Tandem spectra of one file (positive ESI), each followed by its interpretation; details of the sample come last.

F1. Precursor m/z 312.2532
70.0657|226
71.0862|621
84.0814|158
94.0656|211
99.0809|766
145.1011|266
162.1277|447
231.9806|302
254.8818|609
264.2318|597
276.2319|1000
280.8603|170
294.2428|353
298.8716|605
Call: Ion C18H34NO3+, likely [M+H]+ of C18H33NO3; structure open. RT = 171 s.
Annotated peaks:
- 70.0657 = C4H8N+
- 71.0862 = C5H11+
- 84.0814 = C5H10N+
- 94.0656 = C6H8N+
- 99.0809 = C6H11O+
- 145.1011 = C11H13+
- 162.1277 = C11H16N+
- 264.2318 = C17H30NO+ (loss of CH4O2)
- 276.2319 = C18H30NO+ (loss of 2 H2O)
- 294.2428 = C18H32NO2+ (loss of H2O)

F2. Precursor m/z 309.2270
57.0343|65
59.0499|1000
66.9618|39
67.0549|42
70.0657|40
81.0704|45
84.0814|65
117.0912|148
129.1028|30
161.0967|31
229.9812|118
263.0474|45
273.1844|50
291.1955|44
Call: Ion C15H33O6+, likely [M+H]+ of C15H32O6; structure open. Class: Organooxygen compounds. RT = 171 s.
Chance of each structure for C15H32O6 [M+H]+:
- PPG (5), CC(O)COC(C)COC(C)COC(C)COC(C)CO, p=0.28
- CC(O)COCC(C)OC(C)COCC(C)OC(C)CO, p=0.08
- CC(O)COC(C)COCC(C)OCC(C)OCC(C)O, p=0.04
- OCCCOCCCOCCCOCCCOCCCO, p=0.03
- something else, p=0.57
Annotated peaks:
- 57.0343 = C3H5O+
- 59.0499 = C3H7O+
- 67.0549 = C5H7+
- 81.0704 = C6H9+
- 117.0912 = C6H13O2+

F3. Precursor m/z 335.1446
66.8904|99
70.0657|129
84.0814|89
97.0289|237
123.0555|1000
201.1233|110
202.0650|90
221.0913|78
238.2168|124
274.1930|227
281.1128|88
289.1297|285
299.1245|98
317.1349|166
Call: Ion formula probably C13H23N2O8+. RT = 181 s.
Chance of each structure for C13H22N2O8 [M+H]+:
- 5,7-Di-N-acetyl-legionaminic acid, CC(=O)NC(C(C)O)C1OC(O)(C(=O)O)CC(O)C1NC(C)=O, p=0.18
- 5,7-diacetamido-4,6,8-trihydroxy-2-oxononanoic acid, CC(=O)NC(C(C)O)C(O)C(NC(C)=O)C(O)CC(=O)C(=O)O, p=0.06
- something else, p=0.76
Annotated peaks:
- 70.0657 = C4H8N+
- 84.0814 = C5H10N+
- 97.0289 = C5H5O2+
- 123.0555 = C6H7N2O+
- 201.1233 = C9H17N2O3+
- 281.1128 = C13H17N2O5+ (loss of 3 H2O)
- 299.1245 = C13H19N2O6+ (loss of 2 H2O)
- 317.1349 = C13H21N2O7+ (loss of H2O)

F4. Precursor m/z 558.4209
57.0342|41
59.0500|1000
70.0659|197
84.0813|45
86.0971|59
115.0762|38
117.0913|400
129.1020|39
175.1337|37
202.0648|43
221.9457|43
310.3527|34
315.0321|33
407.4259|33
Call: PPG (9), CC(O)COC(C)COC(C)COC(C)COC(C)COC(C)COC(C)COC(C)COC(C)CO or a close isomer (C27H56O10, [M+NH4]+). RT = 187 s.
Chance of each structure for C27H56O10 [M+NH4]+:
- PPG (9), CC(O)COC(C)COC(C)COC(C)COC(C)COC(C)COC(C)COC(C)COC(C)CO, p=0.47
- something else, p=0.53
Annotated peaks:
- 57.0342 = C3H5O+
- 59.0500 = C3H7O+
- 117.0913 = C6H13O2+

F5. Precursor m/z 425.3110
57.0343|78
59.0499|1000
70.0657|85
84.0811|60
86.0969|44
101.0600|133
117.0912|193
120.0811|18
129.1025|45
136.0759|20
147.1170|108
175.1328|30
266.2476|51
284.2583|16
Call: Formula C21H44O8, ion [M+H]+. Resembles PPG (7) (CC(O)COC(C)COC(C)COC(C)COC(C)COC(C)COC(C)CO) but not peak for peak; possibly an isomer. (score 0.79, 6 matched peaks). RT = 191 s.
Annotated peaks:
- 57.0343 = C3H5O+
- 59.0499 = C3H7O+
- 117.0912 = C6H13O2+
- 175.1328 = C9H19O3+

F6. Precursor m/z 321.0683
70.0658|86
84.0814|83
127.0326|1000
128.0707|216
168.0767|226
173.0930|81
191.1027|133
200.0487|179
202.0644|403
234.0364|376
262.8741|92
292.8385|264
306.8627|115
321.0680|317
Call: Ion C10H17N4O4S2+, likely [M+H]+ of C10H16N4O4S2; structure open. Class: Carboxylic acids and derivatives. RT = 195 s.
Chance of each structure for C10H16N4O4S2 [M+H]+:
- Cn1cnc(SSCC(N)C(=O)O)c1CC(N)C(=O)O (in silico), p=0.10
- something else, p=0.90
Annotated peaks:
- 70.0658 = C4H8N+
- 84.0814 = C5H10N+
- 127.0326 = C5H7N2S+
- 128.0707 = C6H10NO2+
- 168.0767 = C7H10N3O2+
- 173.0930 = C7H13N2O3+
- 191.1027 = C7H15N2O4+
- 200.0487 = C7H10N3O2S+
- 202.0644 = C7H12N3O2S+
- 234.0364 = C7H12N3O2S2+ (loss of C3H5NO2)
- 321.0680 = C10H17N4O4S2+ (precursor)

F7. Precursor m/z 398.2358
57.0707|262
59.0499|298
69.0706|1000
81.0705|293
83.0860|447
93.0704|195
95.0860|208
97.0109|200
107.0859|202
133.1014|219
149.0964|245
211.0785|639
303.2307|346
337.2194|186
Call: Ion formula probably C21H36NO4S+. RT = 218 s.
Annotated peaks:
- 57.0707 = C4H9+
- 59.0499 = C3H7O+
- 69.0706 = C5H9+
- 81.0705 = C6H9+
- 83.0860 = C6H11+
- 93.0704 = C7H9+
- 95.0860 = C7H11+
- 97.0109 = C5H5S+
- 107.0859 = C8H11+
- 133.1014 = C10H13+
- 149.0964 = C10H13O+
- 211.0785 = C11H15O2S+
- 337.2194 = C20H33O2S+ (loss of CH3NO2)

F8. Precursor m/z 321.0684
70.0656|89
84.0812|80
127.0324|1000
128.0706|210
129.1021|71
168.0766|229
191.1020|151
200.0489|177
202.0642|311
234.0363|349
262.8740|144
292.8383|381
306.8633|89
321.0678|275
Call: Ion C10H17N4O4S2+, likely [M+H]+ of C10H16N4O4S2; structure open. RT = 223 s.
Chance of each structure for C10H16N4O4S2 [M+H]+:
- Cn1cnc(SSCC(N)C(=O)O)c1CC(N)C(=O)O (in silico), p=0.10
- something else, p=0.90
Annotated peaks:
- 70.0656 = C4H8N+
- 84.0812 = C5H10N+
- 127.0324 = C5H7N2S+
- 128.0706 = C6H10NO2+
- 129.1021 = C6H13N2O+
- 168.0766 = C7H10N3O2+
- 200.0489 = C7H10N3O2S+
- 202.0642 = C7H12N3O2S+
- 234.0363 = C7H12N3O2S2+ (loss of C3H5NO2)
- 321.0678 = C10H17N4O4S2+ (precursor)

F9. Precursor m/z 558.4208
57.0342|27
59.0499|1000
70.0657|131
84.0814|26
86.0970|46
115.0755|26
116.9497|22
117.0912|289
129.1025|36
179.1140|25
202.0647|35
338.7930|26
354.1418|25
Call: PPG (9), CC(O)COC(C)COC(C)COC(C)COC(C)COC(C)COC(C)COC(C)COC(C)CO or a close isomer (C27H56O10, [M+NH4]+). RT = 228 s.
Chance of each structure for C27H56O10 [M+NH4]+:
- PPG (9), CC(O)COC(C)COC(C)COC(C)COC(C)COC(C)COC(C)COC(C)COC(C)CO, p=0.47
- something else, p=0.53
Annotated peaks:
- 59.0499 = C3H7O+
- 117.0912 = C6H13O2+

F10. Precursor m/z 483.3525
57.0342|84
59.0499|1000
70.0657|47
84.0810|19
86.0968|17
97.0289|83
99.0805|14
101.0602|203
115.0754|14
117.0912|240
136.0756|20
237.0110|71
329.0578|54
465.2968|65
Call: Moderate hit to PPG (8), O(CC(C)OCC(C)OCC(C)OCC(C)OCC(C)OCC(C)O)C(C)COC(C)CO; C24H50O9 as [M+H]+. The formula is firmer than the structure. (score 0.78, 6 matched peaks). RT = 231 s.
Annotated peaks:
- 57.0342 = C3H5O+
- 59.0499 = C3H7O+
- 99.0805 = C6H11O+
- 115.0754 = C6H11O2+
- 117.0912 = C6H13O2+

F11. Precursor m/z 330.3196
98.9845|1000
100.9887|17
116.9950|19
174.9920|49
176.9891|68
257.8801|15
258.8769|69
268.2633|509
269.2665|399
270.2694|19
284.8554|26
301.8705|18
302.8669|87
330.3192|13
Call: Not annotated. RT = 274 s

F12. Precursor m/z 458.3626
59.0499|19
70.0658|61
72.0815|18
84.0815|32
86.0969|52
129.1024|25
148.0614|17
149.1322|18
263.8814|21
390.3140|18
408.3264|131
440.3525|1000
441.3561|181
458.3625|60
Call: Ion formula probably C29H48NO3+. RT = 295 s.
Annotated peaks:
- 70.0658 = C4H8N+
- 86.0969 = C5H12N+
- 408.3264 = C28H42NO+ (loss of CH6O2)
- 440.3525 = C29H46NO2+ (loss of H2O)
- 458.3625 = C29H48NO3+ (precursor)

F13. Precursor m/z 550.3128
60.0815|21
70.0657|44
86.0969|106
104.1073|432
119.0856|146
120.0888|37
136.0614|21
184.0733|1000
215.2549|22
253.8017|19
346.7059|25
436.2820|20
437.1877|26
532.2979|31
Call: Ion formula C26H49NO9P+; adduct and structure open. RT = 333 s.
Annotated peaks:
- 70.0657 = C4H8N+
- 86.0969 = C5H12N+
- 104.1073 = C5H14NO+
- 119.0856 = C9H11+
- 184.0733 = C5H15NO4P+

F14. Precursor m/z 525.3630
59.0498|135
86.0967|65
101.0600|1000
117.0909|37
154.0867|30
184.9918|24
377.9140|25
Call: Ion formula C26H53O10+; adduct and structure open. RT = 367 s.
Annotated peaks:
- 59.0498 = C3H7O+
- 101.0600 = C5H9O2+

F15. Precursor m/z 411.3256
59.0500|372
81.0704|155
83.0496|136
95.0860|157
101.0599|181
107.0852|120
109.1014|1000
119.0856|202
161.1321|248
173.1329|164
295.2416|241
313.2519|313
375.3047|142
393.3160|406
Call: Ion formula C28H43O2+; adduct and structure open. RT = 372 s.
Annotated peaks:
- 59.0500 = C3H7O+
- 81.0704 = C6H9+
- 83.0496 = C5H7O+
- 95.0860 = C7H11+
- 101.0599 = C5H9O2+
- 107.0852 = C8H11+
- 109.1014 = C8H13+
- 119.0856 = C9H11+
- 161.1321 = C12H17+
- 173.1329 = C13H17+
- 295.2416 = C22H31+
- 375.3047 = C28H39+ (loss of 2 H2O)
- 393.3160 = C28H41O+ (loss of H2O)

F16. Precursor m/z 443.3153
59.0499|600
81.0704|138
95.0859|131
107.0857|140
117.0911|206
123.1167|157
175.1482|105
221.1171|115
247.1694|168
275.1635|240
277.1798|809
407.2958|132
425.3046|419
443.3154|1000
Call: Ion formula C28H43O4+; adduct and structure open. RT = 381 s.
Annotated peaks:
- 59.0499 = C3H7O+
- 81.0704 = C6H9+
- 95.0859 = C7H11+
- 107.0857 = C8H11+
- 117.0911 = C6H13O2+
- 123.1167 = C9H15+
- 175.1482 = C13H19+
- 221.1171 = C13H17O3+
- 247.1694 = C16H23O2+
- 277.1798 = C17H25O3+
- 407.2958 = C28H39O2+ (loss of 2 H2O)
- 425.3046 = C28H41O3+ (loss of H2O)
- 443.3154 = C28H43O4+ (precursor)

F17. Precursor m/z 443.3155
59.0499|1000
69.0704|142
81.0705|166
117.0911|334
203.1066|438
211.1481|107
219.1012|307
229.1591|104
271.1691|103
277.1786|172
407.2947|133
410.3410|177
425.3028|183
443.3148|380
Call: Ion formula probably C28H43O4+. RT = 404 s.
Annotated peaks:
- 59.0499 = C3H7O+
- 69.0704 = C5H9+
- 81.0705 = C6H9+
- 117.0911 = C6H13O2+
- 203.1066 = C13H15O2+
- 211.1481 = C16H19+
- 219.1012 = C13H15O3+
- 229.1591 = C16H21O+
- 271.1691 = C18H23O2+
- 407.2947 = C28H39O2+ (loss of 2 H2O)
- 443.3148 = C28H43O4+ (precursor)

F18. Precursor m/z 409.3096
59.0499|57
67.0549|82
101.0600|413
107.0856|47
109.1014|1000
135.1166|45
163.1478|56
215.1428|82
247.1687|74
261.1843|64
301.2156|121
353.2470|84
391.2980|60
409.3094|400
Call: Ion formula probably C28H41O2+. RT = 427 s.
Annotated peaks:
- 59.0499 = C3H7O+
- 67.0549 = C5H7+
- 101.0600 = C5H9O2+
- 107.0856 = C8H11+
- 109.1014 = C8H13+
- 135.1166 = C10H15+
- 163.1478 = C12H19+
- 215.1428 = C15H19O+
- 353.2470 = C24H33O2+ (loss of C4H8)
- 409.3094 = C28H41O2+ (precursor)

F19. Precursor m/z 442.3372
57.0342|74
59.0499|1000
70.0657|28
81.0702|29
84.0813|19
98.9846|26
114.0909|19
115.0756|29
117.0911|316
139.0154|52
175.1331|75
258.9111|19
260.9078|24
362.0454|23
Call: PPG (7), CC(O)COC(C)COC(C)COC(C)COC(C)COC(C)COC(C)CO or a close isomer (C21H44O8, [M+NH4]+). Class: Organooxygen compounds. RT = 449 s.
Chance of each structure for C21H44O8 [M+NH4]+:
- PPG (7), CC(O)COC(C)COC(C)COC(C)COC(C)COC(C)COC(C)CO, p=0.33
- CC(O)COCC(C)OCC(C)OCC(C)OCC(C)OCC(C)OCC(C)O, p=0.06
- something else, p=0.61
Annotated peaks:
- 57.0342 = C3H5O+
- 59.0499 = C3H7O+
- 117.0911 = C6H13O2+
- 175.1331 = C9H19O3+

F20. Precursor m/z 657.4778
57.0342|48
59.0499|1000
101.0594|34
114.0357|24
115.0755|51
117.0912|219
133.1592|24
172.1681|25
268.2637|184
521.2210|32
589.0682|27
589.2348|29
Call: Best structure, with high confidence: PPG (11), CC(O)COC(C)COC(C)COC(C)COC(C)COC(C)COC(C)COC(C)COC(C)COC(C)COC(C)CO (C33H68O12, [M+H]+). RT = 467 s.
Chance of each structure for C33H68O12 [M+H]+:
- PPG (11), CC(O)COC(C)COC(C)COC(C)COC(C)COC(C)COC(C)COC(C)COC(C)COC(C)COC(C)CO, p=0.91
- something else, p=0.09
Annotated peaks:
- 57.0342 = C3H5O+
- 59.0499 = C3H7O+
- 115.0755 = C6H11O2+
- 117.0912 = C6H13O2+

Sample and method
Organism: Bathymodiolus azoricus
Mass spectrometer: Q Exactive
Preparation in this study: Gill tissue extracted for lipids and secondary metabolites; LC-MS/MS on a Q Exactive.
Sample: material: gill tissue
Study: Bathymodiolus comp
